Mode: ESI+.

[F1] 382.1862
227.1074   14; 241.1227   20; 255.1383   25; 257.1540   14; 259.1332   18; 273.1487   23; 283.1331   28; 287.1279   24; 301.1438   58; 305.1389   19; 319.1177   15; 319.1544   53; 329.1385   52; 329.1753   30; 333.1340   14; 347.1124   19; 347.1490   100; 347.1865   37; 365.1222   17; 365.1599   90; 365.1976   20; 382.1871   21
Ion C19H28NO7+, likely [M+NH4]+ of C19H24O7; structure open. (p = 0.98). RT = 5.7 min.
Peaks:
  241.1227: C16H17O2+
  255.1383: C17H19O2+
  257.1540: C17H21O2+
  259.1332: C16H19O3+
  273.1487: C17H21O3+
  283.1331: C18H19O3+ loss of CH9NO4
  287.1279: C17H19O4+ loss of C2H9NO3
  301.1438: C18H21O4+ loss of CH7NO3
  305.1389: C17H21O5+ loss of C2H7NO2
  319.1177: C17H19O6+ loss of C2H9NO
  319.1544: C18H23O5+ loss of CH5NO2
  329.1385: C19H21O5+ loss of 2 H2O + NH3
  333.1340: C18H21O6+ loss of CH7NO
  347.1490: C19H23O6+ loss of H2O + NH3
  365.1599: C19H25O7+ loss of NH3
  382.1871: C19H28NO7+ (precursor)

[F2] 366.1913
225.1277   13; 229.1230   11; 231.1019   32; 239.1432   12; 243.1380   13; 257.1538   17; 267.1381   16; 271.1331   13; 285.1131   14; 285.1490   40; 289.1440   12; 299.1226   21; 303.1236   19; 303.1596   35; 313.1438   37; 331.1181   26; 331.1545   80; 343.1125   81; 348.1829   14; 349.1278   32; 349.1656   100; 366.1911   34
Ion C19H28NO6+, likely [M+NH4]+ of C19H24O6; structure open. (p = 0.92). RT = 5.7 min.
Peaks:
  225.1277: C16H17O+
  229.1230: C15H17O2+
  231.1019: C14H15O3+
  239.1432: C17H19O+
  243.1380: C16H19O2+
  257.1538: C17H21O2+
  267.1381: C18H19O2+ loss of CH9NO4
  271.1331: C17H19O3+ loss of C2H9NO3
  285.1131: C17H17O4+ loss of C2H11NO2
  285.1490: C18H21O3+ loss of CH7NO3
  289.1440: C17H21O4+ loss of C2H7NO2
  303.1236: C17H19O5+ loss of C2H9NO
  303.1596: C18H23O4+ loss of CH5NO2
  313.1438: C19H21O4+ loss of 2 H2O + NH3
  331.1545: C19H23O5+ loss of H2O + NH3
  349.1656: C19H25O6+ loss of NH3
  366.1911: C19H28NO6+ (precursor)

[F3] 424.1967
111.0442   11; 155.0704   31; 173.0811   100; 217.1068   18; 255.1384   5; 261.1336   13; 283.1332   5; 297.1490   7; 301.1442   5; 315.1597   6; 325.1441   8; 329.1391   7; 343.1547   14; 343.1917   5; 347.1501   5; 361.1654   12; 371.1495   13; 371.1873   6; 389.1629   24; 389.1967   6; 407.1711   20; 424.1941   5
Ion C21H30NO8+, likely [M+NH4]+ of C21H26O8; structure open. (p = 0.95). RT = 5.8 min.
Peaks:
  111.0442: C6H7O2+
  155.0704: C8H11O3+
  173.0811: C8H13O4+
  217.1068: C10H17O5+
  255.1384: C17H19O2+
  261.1336: C12H21O6+
  283.1332: C18H19O3+
  297.1490: C19H21O3+
  301.1442: C18H21O4+
  315.1597: C19H23O4+
  325.1441: C20H21O4+ loss of CH9NO4
  329.1391: C19H21O5+ loss of C2H9NO3
  343.1547: C20H23O5+ loss of CH7NO3
  347.1501: C19H23O6+ loss of C2H7NO2
  361.1654: C20H25O6+ loss of CH5NO2
  371.1495: C21H23O6+ loss of 2 H2O + NH3
  407.1711: C21H27O8+ loss of NH3
  424.1941: C21H30NO8+ (precursor)

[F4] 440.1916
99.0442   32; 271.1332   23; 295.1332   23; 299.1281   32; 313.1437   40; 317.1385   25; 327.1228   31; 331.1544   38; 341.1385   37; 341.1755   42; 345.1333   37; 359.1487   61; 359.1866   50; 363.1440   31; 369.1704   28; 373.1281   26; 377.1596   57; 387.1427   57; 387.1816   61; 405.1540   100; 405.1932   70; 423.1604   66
Ion C21H30NO9+, likely [M+NH4]+ of C21H26O9; structure open. (p = 0.95). RT = 5.8 min.
Peaks:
  99.0442: C5H7O2+
  271.1332: C17H19O3+
  295.1332: C19H19O3+
  299.1281: C18H19O4+
  313.1437: C19H21O4+
  317.1385: C18H21O5+
  327.1228: C19H19O5+
  331.1544: C19H23O5+
  341.1385: C20H21O5+ loss of CH9NO4
  345.1333: C19H21O6+ loss of C2H9NO3
  359.1487: C20H23O6+ loss of CH7NO3
  363.1440: C19H23O7+ loss of C2H7NO2
  373.1281: C20H21O7+ loss of CH9NO2
  377.1596: C20H25O7+ loss of CH5NO2
  405.1540: C21H25O8+ loss of H2O + NH3

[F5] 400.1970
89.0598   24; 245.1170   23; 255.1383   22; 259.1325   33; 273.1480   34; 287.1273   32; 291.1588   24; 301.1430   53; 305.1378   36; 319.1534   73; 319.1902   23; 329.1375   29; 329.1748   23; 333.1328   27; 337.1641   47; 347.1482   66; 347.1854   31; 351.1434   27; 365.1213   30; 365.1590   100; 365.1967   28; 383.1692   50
Ion C19H30NO8+, likely [M+NH4]+ of C19H26O8; structure open. (p = 0.98). RT = 5.8 min.
Peaks:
  89.0598: C4H9O2+
  255.1383: C17H19O2+
  259.1325: C16H19O3+
  273.1480: C17H21O3+
  287.1273: C17H19O4+
  291.1588: C17H23O4+
  301.1430: C18H21O4+ loss of CH9NO4
  305.1378: C17H21O5+ loss of C2H9NO3
  319.1534: C18H23O5+ loss of CH7NO3
  333.1328: C18H21O6+ loss of CH9NO2
  337.1641: C18H25O6+ loss of CH5NO2
  347.1482: C19H23O6+ loss of 2 H2O + NH3
  351.1434: C18H23O7+ loss of CH7NO
  365.1590: C19H25O7+ loss of H2O + NH3
  383.1692: C19H27O8+ loss of NH3

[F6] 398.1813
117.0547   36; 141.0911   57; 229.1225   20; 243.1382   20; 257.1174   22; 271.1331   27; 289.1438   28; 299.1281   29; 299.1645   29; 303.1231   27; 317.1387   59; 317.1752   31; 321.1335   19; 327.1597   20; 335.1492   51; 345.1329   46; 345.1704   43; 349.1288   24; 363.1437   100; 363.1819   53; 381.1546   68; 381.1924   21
Ion C19H28NO8+, likely [M+NH4]+ of C19H24O8; structure open. (p = 0.99). RT = 5.8 min.
Peaks:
  117.0547: C5H9O3+
  141.0911: C8H13O2+
  229.1225: C15H17O2+
  243.1382: C16H19O2+
  257.1174: C16H17O3+
  271.1331: C17H19O3+
  289.1438: C17H21O4+
  299.1281: C18H19O4+ loss of CH9NO4
  303.1231: C17H19O5+ loss of C2H9NO3
  317.1387: C18H21O5+ loss of CH7NO3
  321.1335: C17H21O6+ loss of C2H7NO2
  335.1492: C18H23O6+ loss of CH5NO2
  345.1329: C19H21O6+ loss of 2 H2O + NH3
  349.1288: C18H21O7+ loss of CH7NO
  363.1437: C19H23O7+ loss of H2O + NH3
  381.1546: C19H25O8+ loss of NH3

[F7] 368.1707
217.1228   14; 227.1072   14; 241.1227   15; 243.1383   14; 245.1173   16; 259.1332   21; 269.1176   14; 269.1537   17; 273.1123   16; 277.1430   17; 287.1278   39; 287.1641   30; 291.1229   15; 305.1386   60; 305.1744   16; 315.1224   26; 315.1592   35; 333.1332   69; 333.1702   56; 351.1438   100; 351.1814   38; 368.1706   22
The ion is C18H26NO7+. (p = 1.00). RT = 5.8 min.
Peaks:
  217.1228: C14H17O2+
  227.1072: C15H15O2+
  241.1227: C16H17O2+
  243.1383: C16H19O2+
  245.1173: C15H17O3+
  259.1332: C16H19O3+
  269.1176: C17H17O3+ loss of CH9NO4
  273.1123: C16H17O4+ loss of C2H9NO3
  277.1430: C16H21O4+ loss of C2H5NO3
  287.1278: C17H19O4+ loss of CH7NO3
  291.1229: C16H19O5+ loss of C2H7NO2
  305.1386: C17H21O5+ loss of CH5NO2
  315.1224: C18H19O5+ loss of 2 H2O + NH3
  333.1332: C18H21O6+ loss of H2O + NH3
  351.1438: C18H23O7+ loss of NH3
  368.1706: C18H26NO7+ (precursor)

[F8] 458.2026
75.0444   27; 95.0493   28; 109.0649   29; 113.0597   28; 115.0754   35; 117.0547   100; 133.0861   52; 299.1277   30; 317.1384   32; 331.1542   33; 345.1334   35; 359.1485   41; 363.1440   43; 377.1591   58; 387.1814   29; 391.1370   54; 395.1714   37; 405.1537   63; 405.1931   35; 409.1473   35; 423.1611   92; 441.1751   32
Ion C21H32NO10+, likely [M+NH4]+ of C21H28O10; structure open. (p = 0.95). RT = 5.8 min.
Peaks:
  75.0444: C3H7O2+
  95.0493: C6H7O+
  109.0649: C7H9O+
  113.0597: C6H9O2+
  115.0754: C6H11O2+
  117.0547: C5H9O3+
  299.1277: C18H19O4+
  317.1384: C18H21O5+
  331.1542: C19H23O5+
  345.1334: C19H21O6+
  359.1485: C20H23O6+ loss of CH9NO4
  363.1440: C19H23O7+ loss of C2H9NO3
  377.1591: C20H25O7+ loss of CH7NO3
  395.1714: C20H27O8+ loss of CH5NO2
  405.1537: C21H25O8+ loss of 2 H2O + NH3
  441.1751: C21H29O10+ loss of NH3

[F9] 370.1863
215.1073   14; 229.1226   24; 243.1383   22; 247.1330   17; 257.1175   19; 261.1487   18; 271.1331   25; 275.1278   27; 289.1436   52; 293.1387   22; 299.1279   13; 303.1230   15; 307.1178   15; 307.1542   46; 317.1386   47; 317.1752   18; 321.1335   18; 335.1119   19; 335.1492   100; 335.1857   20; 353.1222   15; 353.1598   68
Ion C18H28NO7+, likely [M+NH4]+ of C18H24O7; structure open. (p = 0.98). RT = 5.8 min.
Peaks:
  229.1226: C15H17O2+
  243.1383: C16H19O2+
  247.1330: C15H19O3+
  257.1175: C16H17O3+
  261.1487: C16H21O3+
  271.1331: C17H19O3+ loss of CH9NO4
  275.1278: C16H19O4+ loss of C2H9NO3
  289.1436: C17H21O4+ loss of CH7NO3
  293.1387: C16H21O5+ loss of C2H7NO2
  299.1279: C18H19O4+ loss of H9NO3
  303.1230: C17H19O5+ loss of CH9NO2
  307.1178: C16H19O6+ loss of C2H9NO
  307.1542: C17H23O5+ loss of CH5NO2
  317.1386: C18H21O5+ loss of 2 H2O + NH3
  321.1335: C17H21O6+ loss of CH7NO
  335.1492: C18H23O6+ loss of H2O + NH3
  353.1598: C18H25O7+ loss of NH3

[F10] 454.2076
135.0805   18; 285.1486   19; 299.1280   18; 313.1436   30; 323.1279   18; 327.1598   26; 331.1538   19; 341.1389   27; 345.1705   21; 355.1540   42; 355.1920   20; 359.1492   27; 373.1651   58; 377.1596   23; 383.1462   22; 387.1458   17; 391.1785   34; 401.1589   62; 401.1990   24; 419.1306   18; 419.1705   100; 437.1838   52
Ion C22H32NO9+, likely [M+NH4]+ of C22H28O9; structure open. (p = 0.94). RT = 5.8 min.
Peaks:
  135.0805: C9H11O+
  285.1486: C18H21O3+
  313.1436: C19H21O4+
  323.1279: C20H19O4+
  327.1598: C20H23O4+
  331.1538: C19H23O5+
  341.1389: C20H21O5+
  345.1705: C20H25O5+
  355.1540: C21H23O5+ loss of CH9NO4
  359.1492: C20H23O6+ loss of C2H9NO3
  373.1651: C21H25O6+ loss of CH7NO3
  377.1596: C20H25O7+ loss of C2H7NO2
  401.1589: C22H25O7+ loss of 2 H2O + NH3
  419.1705: C22H27O8+ loss of H2O + NH3

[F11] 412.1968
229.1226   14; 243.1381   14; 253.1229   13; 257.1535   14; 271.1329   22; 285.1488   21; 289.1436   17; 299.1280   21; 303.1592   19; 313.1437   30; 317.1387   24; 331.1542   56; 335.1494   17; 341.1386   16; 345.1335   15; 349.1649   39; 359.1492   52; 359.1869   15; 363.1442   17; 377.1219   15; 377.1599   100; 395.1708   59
Ion C20H30NO8+, likely [M+NH4]+ of C20H26O8; structure open. (p = 0.99). RT = 5.8 min.
Peaks:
  229.1226: C15H17O2+
  243.1381: C16H19O2+
  253.1229: C17H17O2+
  257.1535: C17H21O2+
  271.1329: C17H19O3+
  285.1488: C18H21O3+
  289.1436: C17H21O4+
  299.1280: C18H19O4+
  303.1592: C18H23O4+
  313.1437: C19H21O4+ loss of CH9NO4
  317.1387: C18H21O5+ loss of C2H9NO3
  331.1542: C19H23O5+ loss of CH7NO3
  335.1494: C18H23O6+ loss of C2H7NO2
  341.1386: C20H21O5+ loss of H9NO3
  345.1335: C19H21O6+ loss of CH9NO2
  349.1649: C19H25O6+ loss of CH5NO2
  359.1492: C20H23O6+ loss of 2 H2O + NH3
  363.1442: C19H23O7+ loss of CH7NO
  377.1599: C20H25O7+ loss of H2O + NH3
  395.1708: C20H27O8+ loss of NH3

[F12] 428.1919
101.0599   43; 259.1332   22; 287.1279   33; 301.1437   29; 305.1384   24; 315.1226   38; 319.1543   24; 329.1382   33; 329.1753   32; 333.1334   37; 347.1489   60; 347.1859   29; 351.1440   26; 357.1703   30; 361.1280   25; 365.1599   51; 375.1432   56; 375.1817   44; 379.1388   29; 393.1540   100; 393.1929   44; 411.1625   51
Ion C20H30NO9+, likely [M+NH4]+ of C20H26O9; structure open. (p = 0.96). RT = 5.8 min.
Peaks:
  101.0599: C5H9O2+
  259.1332: C16H19O3+
  287.1279: C17H19O4+
  301.1437: C18H21O4+
  305.1384: C17H21O5+
  315.1226: C18H19O5+
  319.1543: C18H23O5+
  329.1382: C19H21O5+ loss of CH9NO4
  333.1334: C18H21O6+ loss of C2H9NO3
  347.1489: C19H23O6+ loss of CH7NO3
  351.1440: C18H23O7+ loss of C2H7NO2
  361.1280: C19H21O7+ loss of CH9NO2
  365.1599: C19H25O7+ loss of CH5NO2
  375.1432: C20H23O7+ loss of 2 H2O + NH3
  379.1388: C19H23O8+ loss of CH7NO
  393.1540: C20H25O8+ loss of H2O + NH3

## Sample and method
Source given for the study: Ocean Environmental Samples
Mass spectrometer: Q Exactive
Sample metadata: method: Q Exactive
Dataset: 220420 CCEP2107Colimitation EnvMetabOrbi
